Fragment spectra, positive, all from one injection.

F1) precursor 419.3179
373.2746 : 100.0 C24H37O3+ loss of C2H6O
309.2608 : 99.9 C23H33+ loss of C3H10O4
419.3159 : 94.3 C26H43O4+ (precursor)
355.2653 : 77.5 C24H35O2+ loss of C2H8O2
145.1027 : 53.5 C11H13+
337.2531 : 48.4 C24H33O+ loss of C2H10O3
374.2790 : 33.6
356.2668 : 28.2
310.2628 : 25.7
417.2989 : 24.4
213.1660 : 23.0 C16H21+
215.1821 : 22.9 C16H23+
383.2988 : 21.7 C26H39O2+ loss of 2 H2O
149.1358 : 20.0
163.1514 : 19.2
401.3058 : 19.1
199.1497 : 18.8 C15H19+
147.1204 : 18.1
Assignment: Level 3: related to the [M+H]+ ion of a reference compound, CC(C)C(C)OC(=O)CCC(C)C1CCC2C3CCC4CC(O)CCC4(C)C3CC(=O)C12C, with -C3H6 (-42.0470 Da). Likely C26H42O4, observed as [M+H]+. The link is tentative. Retention 488 s.

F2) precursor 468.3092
327.2913 : 100.0 C20H39O3+ loss of C2H8NO4P
466.3310 : 77.6
468.3100 : 75.7 C22H47NO7P+ (precursor)
450.3011 : 21.0 C22H45NO6P+ loss of H2O
423.2866 : 20.5 C21H44O6P+ loss of CH3NO
448.3233 : 15.2
313.2782 : 14.2
328.2950 : 13.3
173.0227 : 8.9 C3H10O6P+
155.0117 : 7.3 C3H8O5P+
296.2962 : 6.2 C19H38NO+ loss of C3H9O6P
97.1023 : 5.1 C7H13+
407.2559 : 4.8 C20H40O6P+ loss of C2H7NO
451.3027 : 4.3
83.0849 : 3.9
424.2916 : 3.9
449.3202 : 3.6
465.3147 : 3.5
Assignment: Level 3: LPE 17:0 | C22H46NO7P | [M+H]+. Retention 475 s.

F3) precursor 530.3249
530.3253 : 100.0 C27H49NO7P+ (precursor)
389.3046 : 45.2 C25H41O3+ loss of C2H8NO4P
512.3151 : 16.6 C27H47NO6P+ loss of H2O
390.3116 : 13.3
513.3148 : 7.8
104.1088 : 5.5
358.3055 : 5.1
527.3217 : 4.1
522.3550 : 3.9
216.0668 : 3.8 C12H10NO3+
203.1772 : 3.3
473.2836 : 3.2
95.0844 : 3.2
469.2994 : 3.2
528.3385 : 3.1
198.0567 : 3.0 C12H8NO2+
173.0207 : 2.7 C3H10O6P+
133.1029 : 2.6 C10H13+
Assignment: Fragments are those of a lysophosphatidylethanolamine. Mass fits LPE 22:4, C27H48NO7P, as [M+H]+. The chain is known only by its carbons and double bonds. Retention 474 s.

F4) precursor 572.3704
184.0752 : 100.0
572.3696 : 49.4 C30H55NO7P+ (precursor)
570.3553 : 9.0
125.0003 : 8.7 C2H6O4P+
185.0770 : 4.3
389.3011 : 3.6
86.0961 : 3.0
104.1069 : 2.5
Assignment: LPC 22:4, C30H54NO7P, [M+H]+; lysophosphatidylcholine by its class-specific fragments. Retention 471 s.

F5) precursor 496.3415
496.3397 : 100.0 C24H51NO7P+ (precursor)
184.0754 : 77.4
494.3249 : 63.7
339.2892 : 29.7 C21H39O3+ loss of C3H12NO4P
104.1060 : 13.0
86.0977 : 9.5 C5H12N+
313.2793 : 7.7
478.3322 : 5.6 C24H49NO6P+ loss of H2O
479.3389 : 5.6
155.0108 : 5.5 C3H8O5P+
476.3152 : 5.4
493.3253 : 4.7
258.1098 : 4.6 C8H21NO6P+
124.9990 : 4.3
494.3839 : 4.2
95.0824 : 4.1
341.2985 : 4.0
166.0938 : 3.4
Assignment: Ion formula C24H51NO7P+; adduct and structure open. Retention 477 s.

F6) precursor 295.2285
277.2176 : 100.0 C18H29O2+ loss of H2O
295.2271 : 28.2 C18H31O3+ (precursor)
278.2223 : 27.7
99.0785 : 24.6
151.1108 : 21.4
93.0699 : 18.3 C7H9+
135.1176 : 16.4 C10H15+ loss of C8H16O3
179.1406 : 15.8
107.0859 : 13.0 C8H11+ loss of C10H20O3
161.1342 : 13.0 C12H17+ loss of C6H14O3
259.2065 : 11.5 C18H27O+ loss of 2 H2O
228.9830 : 9.0
133.1032 : 8.8 C10H13+ loss of C8H18O3
81.0668 : 8.5
117.0653 : 8.5
109.0626 : 8.1
91.0530 : 7.8
271.1564 : 7.1
Assignment: Ion formula C18H31O3+; adduct and structure open. Retention 474 s.

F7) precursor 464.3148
464.3149 : 100.0 C23H47NO6P+ (precursor)
292.3019 : 24.5 C20H38N+ loss of C3H9O6P
310.3120 : 9.0 C20H40NO+ loss of C3H7O5P
293.3041 : 4.9
446.3023 : 4.6 C23H45NO5P+ loss of H2O
173.0212 : 3.2 C3H10O6P+
155.0117 : 2.9 C3H8O5P+
327.2917 : 2.2 C20H39O3+ loss of C3H8NO3P
198.0541 : 1.8 C5H13NO5P+
390.2765 : 1.7 C20H41NO4P+ loss of C3H6O2
423.2899 : 1.6 C21H44O6P+ loss of C2H3N
311.3150 : 1.6
142.0266 : 1.4 C2H9NO4P+
447.3077 : 1.2
421.2707 : 1.0 C21H42O6P+ loss of C2H5N
98.9846 : 0.9
448.3135 : 0.8
450.2993 : 0.7
Assignment: C23H47NO6P+; most likely C23H46NO6P as [M+H]+. No structure assigned. Likely class: Glycerophospholipids. Retention 478 s.
Structure candidates for C23H46NO6P [M+H]+, most likely first: 14% CCCCCC=CCC=CCCCCCCCCNCCOP(=O)(O)OCC(O)CO (in silico); 86% not listed

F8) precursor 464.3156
464.3155 : 100.0 C23H47NO6P+ (precursor)
292.3021 : 38.4 C20H38N+ loss of C3H9O6P
327.2913 : 30.0 C20H39O3+ loss of C3H8NO3P
423.2883 : 11.7 C21H44O6P+ loss of C2H3N
310.3107 : 9.1 C20H40NO+ loss of C3H7O5P
448.3170 : 7.1
293.3037 : 6.9
450.2953 : 6.4
155.0111 : 6.1 C3H8O5P+
446.3080 : 6.0 C23H45NO5P+ loss of H2O
142.0271 : 5.6 C2H9NO4P+
173.0216 : 4.8 C3H10O6P+
296.2972 : 4.0 C19H38NO+ loss of C4H9O5P
313.2750 : 3.3 C19H37O3+ loss of C4H10NO3P
445.3375 : 2.9
198.0598 : 2.6
311.3161 : 2.5
447.3039 : 2.4
Assignment: Ion formula C23H47NO6P+; adduct and structure open. Retention 477 s.

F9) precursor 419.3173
419.3186 : 100.0 C26H43O4+ (precursor)
373.2770 : 99.9 C24H37O3+ loss of C2H6O
309.2604 : 77.6 C23H33+ loss of C3H10O4
355.2647 : 64.7 C24H35O2+ loss of C2H8O2
145.1026 : 40.6 C11H13+
337.2524 : 22.8 C24H33O+ loss of C2H10O3
201.1668 : 18.4
374.2749 : 18.0
383.2925 : 17.7
417.3036 : 16.9
159.1197 : 16.1
401.3112 : 14.8
149.1366 : 14.3
215.1811 : 13.8 C16H23+
133.1022 : 12.4 C10H13+
310.2666 : 12.1
261.1861 : 10.3 C17H25O2+ loss of C9H18O2
199.1457 : 9.7
Assignment: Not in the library, but it fragments like a known compound (CC(CCC(=O)OCC=CCO)C1CCC2C3CCC4CC(O)CCC4(C)C3CC(=O)C12C) offset by -42.0106 = -C2H2O. Formula C26H42O4, [M+H]+. The link is tentative. Retention 492 s.

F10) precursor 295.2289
277.2184 : 100.0 C18H29O2+ loss of H2O
295.2269 : 38.0 C18H31O3+ (precursor)
99.0805 : 35.8 C6H11O+ loss of C12H20O2
135.1172 : 33.2 C10H15+ loss of C8H16O3
151.1116 : 31.2 C10H15O+ loss of C8H16O2
278.2257 : 30.6
161.1349 : 20.3
109.1046 : 14.0
231.2146 : 12.7
101.1000 : 9.6
179.1455 : 9.6 C12H19O+ loss of C6H12O2
137.0995 : 9.4
271.1726 : 9.4
107.0864 : 8.7 C8H11+ loss of C10H20O3
185.1311 : 8.7
149.1344 : 8.5 C11H17+ loss of C7H14O3
163.1124 : 8.5 C11H15O+ loss of C7H16O2
105.0688 : 8.1
Assignment: Ion formula C18H31O3+; adduct and structure open. Retention 473 s.

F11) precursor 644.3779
644.3755 : 100.0 C29H59NO12P+ (precursor)
341.3058 : 73.0 C21H41O3+
560.3348 : 33.2
342.3065 : 25.7
608.3585 : 25.6 C29H55NO10P+ loss of 2 H2O
188.0933 : 25.4 C8H14NO4+
152.0714 : 17.5 C8H10NO2+
626.3615 : 15.4
561.3369 : 14.9
542.3228 : 9.2
170.0872 : 8.1
294.0728 : 7.7
609.3545 : 7.3
122.0577 : 7.1
189.0950 : 5.5
277.2170 : 5.1 C18H29O2+
642.4814 : 5.1
286.2883 : 4.6
Assignment: C29H59NO12P+; most likely C29H58NO12P as [M+H]+. No structure assigned. Likely class: Glycerophospholipids. Retention 487 s.
Structure candidates for C29H58NO12P [M+H]+, most likely first: 32% CCCCCCCCCCCCCCCCCC(=O)OCC(O)COP(=O)(O)OCCNCC1(O)OCC(O)C(O)C1O; 17% CCCCCCCCCCCCCCCCCC(=O)OC(CO)COP(=O)(O)OCCNCC1(O)OCC(O)C(O)C1O; 51% not listed

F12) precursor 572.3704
184.0760 : 100.0 C12H10NO+
572.3737 : 47.4 C30H55NO7P+ (precursor)
570.3592 : 17.1
125.0017 : 8.4 C2H6O4P+
185.0783 : 5.0
104.1069 : 4.1 C5H14NO+
389.3119 : 4.0
569.3287 : 3.6
184.0456 : 2.9
121.0990 : 2.4
86.0966 : 2.2
106.0478 : 2.1
Assignment: Fragments are those of a lysophosphatidylcholine. Mass fits LPC 22:4, C30H54NO7P, as [M+H]+. Retention 472 s.

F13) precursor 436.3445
419.3178 : 100.0 C26H43O4+ loss of NH3
373.2735 : 33.9 C24H37O3+ loss of C2H9NO
355.2645 : 32.8 C24H35O2+ loss of C2H11NO2
309.2597 : 28.3 C23H33+ loss of C3H13NO4
420.3232 : 19.7
337.2554 : 18.0 C24H33O+ loss of C2H13NO3
418.3107 : 12.4
374.2806 : 11.3
145.1031 : 11.0 C11H13+
321.2097 : 10.8 C19H29O4+ loss of C7H17N
310.2650 : 10.6
201.1647 : 10.2 C15H21+
149.1346 : 10.0 C11H17+
195.1447 : 10.0
159.1198 : 9.8
189.1647 : 9.8 C14H21+
199.1496 : 9.3 C15H19+
434.2420 : 9.3
Assignment: Ion formula C26H46NO4+; adduct and structure open. Likely class: Steroids and steroid derivatives. Retention 492 s.

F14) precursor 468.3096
327.2913 : 100.0 C20H39O3+ loss of C2H8NO4P
468.3113 : 76.0 C22H47NO7P+ (precursor)
313.2740 : 37.3 C19H37O3+ loss of C3H10NO4P
328.2958 : 25.5
450.2895 : 14.6
314.2826 : 11.8
155.0119 : 11.0 C3H8O5P+
451.3006 : 10.7
449.2679 : 9.2
393.2378 : 8.8
296.2909 : 7.9
466.3669 : 6.7
253.2551 : 6.1 C17H33O+
239.2401 : 5.8 C16H31O+
98.9851 : 4.7 H4O4P+
162.1159 : 4.5
199.1482 : 4.1 C15H19+
447.3439 : 4.0
Assignment: LPE 17:0, C22H46NO7P, [M+H]+; lysophosphatidylethanolamine by its class-specific fragments. Retention 471 s.

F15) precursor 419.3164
309.2573 : 100.0 C23H33+ loss of C3H10O4
419.3162 : 100.0 C26H43O4+ (precursor)
355.2650 : 90.3 C24H35O2+ loss of C2H8O2
373.2749 : 80.1 C24H37O3+ loss of C2H6O
145.1021 : 37.9 C11H13+
383.2963 : 24.7 C26H39O2+ loss of 2 H2O
337.2523 : 23.7 C24H33O+ loss of C2H10O3
213.1649 : 22.0 C16H21+
310.2652 : 21.9
133.1021 : 17.1 C10H13+
356.2692 : 16.9
201.1648 : 16.2 C15H21+
215.1802 : 15.1 C16H23+
374.2798 : 14.3
149.1339 : 13.9 C11H17+
199.1488 : 13.2 C15H19+
399.3337 : 12.7
245.1593 : 11.9
Assignment: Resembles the [M+H]+ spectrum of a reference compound (CC(CCC(=O)OCCCO)C1CCC2C3CCC4CC(O)CCC4(C)C3CC(=O)C12C, m/z 449.3262); the precursor differs by -CH2O. So [M+H]+ of C26H42O4. The formula is firmer than the structure. Possibly an in-source product of F13. Retention 489 s.

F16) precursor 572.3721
184.0755 : 100.0
572.3724 : 72.8 C30H55NO7P+ (precursor)
104.1065 : 11.2 C5H14NO+
570.3491 : 11.0
124.9994 : 10.5 C2H6O4P+
185.0789 : 4.5
389.3069 : 4.3 C25H41O3+ loss of C5H14NO4P
86.0948 : 4.1
554.3652 : 4.0
535.4114 : 2.7
570.4529 : 2.5
239.1758 : 2.4
258.1111 : 2.4
556.3550 : 2.1
99.0796 : 2.1
186.0844 : 2.0
Assignment: lysophosphatidylcholine; LPC 22:4; C30H54NO7P; [M+H]+. Double-bond position and branching are not determined. Retention 476 s.

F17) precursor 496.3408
496.3416 : 100.0 C24H51NO7P+ (precursor)
184.0762 : 86.3 C12H10NO+
494.3254 : 46.3
104.1071 : 23.1 C5H14NO+
339.2895 : 21.7 C21H39O3+ loss of C3H12NO4P
479.3348 : 9.5
125.0011 : 8.4 C2H6O4P+
477.3155 : 7.8
476.3156 : 6.2
461.3297 : 5.6
100.0773 : 5.4 C5H10NO+
493.3146 : 4.7
76.0738 : 4.6
478.3253 : 4.4
313.2734 : 4.0 C19H37O3+ loss of C5H14NO4P
333.2813 : 4.0 C22H37O2+ loss of C2H14NO5P
223.1679 : 3.6
458.3467 : 3.5
Assignment: [M+H]+ of LPC 16:0, C24H50NO7P (rule-based lipid annotation). Retention 478 s.

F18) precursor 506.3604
184.0747 : 100.0 C5H15NO4P+
104.1074 : 65.9 C5H14NO+
506.3622 : 49.8 C26H53NO6P+ (precursor)
124.9996 : 14.2 C2H6O4P+
339.2915 : 9.4 C21H39O3+ loss of C5H14NO3P
503.3358 : 5.2
86.0962 : 5.0 C5H12N+
365.3037 : 4.5
240.1034 : 3.8
181.0280 : 3.7
327.2916 : 3.6
492.3434 : 3.5
504.3302 : 2.7
185.0765 : 2.4
488.3147 : 2.3
166.0639 : 2.2
Assignment: [M+H]+ of LPC O-18:2, C26H52NO6P. Retention 485 s.

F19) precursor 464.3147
464.3138 : 100.0 C23H47NO6P+ (precursor)
292.3011 : 32.6 C20H38N+ loss of C3H9O6P
310.3117 : 8.2 C20H40NO+ loss of C3H7O5P
293.3057 : 6.9
446.3035 : 4.4 C23H45NO5P+ loss of H2O
155.0112 : 3.8 C3H8O5P+
390.2769 : 3.5 C20H41NO4P+ loss of C3H6O2
311.3189 : 2.3
447.3114 : 1.8
98.9860 : 1.7 H4O4P+
198.0570 : 1.5
142.0308 : 1.3
461.3235 : 1.3
223.1725 : 1.2
443.3300 : 1.1
445.3359 : 1.1
173.0227 : 0.9
462.3490 : 0.9
Assignment: C23H47NO6P+; most likely C23H46NO6P as [M+H]+. No structure assigned. Likely class: Glycerophospholipids. Retention 489 s.
Structure candidates for C23H46NO6P [M+H]+, most likely first: 14% CCCCCC=CCC=CCCCCCCCCNCCOP(=O)(O)OCC(O)CO (in silico); 86% not listed

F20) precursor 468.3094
327.2931 : 100.0 C20H39O3+ loss of C2H8NO4P
468.3084 : 73.0 C22H47NO7P+ (precursor)
313.2749 : 29.2 C19H37O3+ loss of C3H10NO4P
328.2938 : 19.2
450.2989 : 15.8 C22H45NO6P+ loss of H2O
296.2959 : 12.2 C19H38NO+ loss of C3H9O6P
155.0108 : 10.6 C3H8O5P+
407.2590 : 9.0 C20H40O6P+ loss of C2H7NO
314.2784 : 8.4
451.3046 : 6.8
449.2695 : 4.9
216.0779 : 3.6
448.3525 : 3.5
161.1316 : 3.3
297.3016 : 2.9
97.1019 : 2.9
223.1673 : 2.5
198.0552 : 2.4
Assignment: Lipid: LPE 17:0 (C22H46NO7P, [M+H]+). Retention 470 s.

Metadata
Organism or sample type: Mus musculus
Instrument: maXis
Preparation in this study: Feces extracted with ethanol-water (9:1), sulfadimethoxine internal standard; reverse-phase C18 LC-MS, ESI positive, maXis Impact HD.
Antibiotics: none
Method: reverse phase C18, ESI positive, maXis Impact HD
Health: obese, CD8KO
Time: 11 months
Treatment: high-fat diet
Strain: C57Bl/6
Material: feces
Extract: ethanol-water (9:1)
Genotype: Cd8a knockout
Project: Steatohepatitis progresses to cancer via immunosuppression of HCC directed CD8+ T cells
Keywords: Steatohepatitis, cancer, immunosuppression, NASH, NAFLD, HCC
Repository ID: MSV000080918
